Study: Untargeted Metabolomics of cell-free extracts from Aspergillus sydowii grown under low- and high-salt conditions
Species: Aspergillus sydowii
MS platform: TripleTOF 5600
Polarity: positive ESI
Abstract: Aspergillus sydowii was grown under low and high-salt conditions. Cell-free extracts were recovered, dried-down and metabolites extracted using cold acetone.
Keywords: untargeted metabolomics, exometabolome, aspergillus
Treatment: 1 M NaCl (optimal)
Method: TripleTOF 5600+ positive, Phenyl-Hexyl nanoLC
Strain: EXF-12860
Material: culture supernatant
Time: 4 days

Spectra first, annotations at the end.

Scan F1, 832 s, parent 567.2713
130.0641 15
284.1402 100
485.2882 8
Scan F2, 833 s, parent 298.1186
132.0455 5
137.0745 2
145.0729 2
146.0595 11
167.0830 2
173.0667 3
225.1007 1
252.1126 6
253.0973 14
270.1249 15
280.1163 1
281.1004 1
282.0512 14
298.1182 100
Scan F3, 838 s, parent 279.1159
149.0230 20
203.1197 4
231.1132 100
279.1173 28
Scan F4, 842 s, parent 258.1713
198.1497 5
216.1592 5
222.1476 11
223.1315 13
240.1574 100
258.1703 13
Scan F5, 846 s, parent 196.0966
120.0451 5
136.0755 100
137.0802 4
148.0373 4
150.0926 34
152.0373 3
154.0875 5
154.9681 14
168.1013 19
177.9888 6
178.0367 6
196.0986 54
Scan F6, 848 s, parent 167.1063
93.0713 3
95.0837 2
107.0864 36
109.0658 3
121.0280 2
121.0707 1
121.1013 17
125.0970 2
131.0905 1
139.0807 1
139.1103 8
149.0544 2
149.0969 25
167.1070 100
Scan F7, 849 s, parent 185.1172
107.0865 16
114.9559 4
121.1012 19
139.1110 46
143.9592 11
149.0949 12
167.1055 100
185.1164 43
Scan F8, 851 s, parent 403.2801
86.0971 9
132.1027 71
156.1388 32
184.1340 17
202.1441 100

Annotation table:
F1 (567.2713): Composition C32H35N6O4+; not identified further.
Peak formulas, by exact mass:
  284.1402: C16H18N3O2+
  130.0641: C9H8N+
F2 (298.1186): Composition C16H16N3O3+; not identified further.
Peak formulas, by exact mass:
  298.1182: C16H16N3O3+ precursor
  270.1249: C15H16N3O2+
  253.0973: C15H13N2O2+
  252.1126: C15H14N3O+
  225.1007: C14H13N2O+
  167.0830: C8H11N2O2+
  146.0595: C9H8NO+
  132.0455: C8H6NO+
F3 (279.1159): C14H19N2O2S+; most likely C14H18N2O2S as [M+H]+. No structure assigned.
Structure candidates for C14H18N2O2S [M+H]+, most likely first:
  20% 3-benzyl-6-(2-methylsulfanylethyl)piperazine-2,5-dione, CSCCC1NC(=O)C(Cc2ccccc2)NC1=O (in silico)
  80% something else
Peak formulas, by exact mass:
  279.1173: C14H19N2O2S+ precursor
  231.1132: C13H15N2O2+
F4 (258.1713): Ion formula probably C13H24NO4+.
Peak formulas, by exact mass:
  258.1703: C13H24NO4+ precursor
  240.1574: C13H22NO3+
  223.1315: C13H19O3+
  222.1476: C13H20NO2+
  216.1592: C11H22NO3+
  198.1497: C11H20NO2+
F5 (196.0966): Composition C10H14NO3+; not identified further.
Peak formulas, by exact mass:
  196.0986: C10H14NO3+ precursor
  168.1013: C9H14NO2+
  154.0875: C8H12NO2+
  150.0926: C9H12NO+
  136.0755: C8H10NO+
  120.0451: C7H6NO+
F6 (167.1063): Composition C10H15O2+; not identified further. Co-elutes with F7, which gives this ion as a fragment: possibly formed in the source.
Peak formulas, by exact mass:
  167.1070: C10H15O2+ precursor
  149.0969: C10H13O+
  139.1103: C9H15O+
  125.0970: C8H13O+
  121.1013: C9H13+
  109.0658: C7H9O+
  107.0864: C8H11+
  93.0713: C7H9+
F7 (185.1172): Composition C10H17O3+; not identified further.
Peak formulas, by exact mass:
  185.1164: C10H17O3+ precursor
  167.1055: C10H15O2+
  149.0949: C10H13O+
  139.1110: C9H15O+
  121.1012: C9H13+
  107.0865: C8H11+
F8 (403.2801): Composition C20H39N2O6+; not identified further.
Peak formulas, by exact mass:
  202.1441: C10H20NO3+
  184.1340: C10H18NO2+
  156.1388: C9H18NO+
  132.1027: C6H14NO2+
  86.0971: C5H12N+
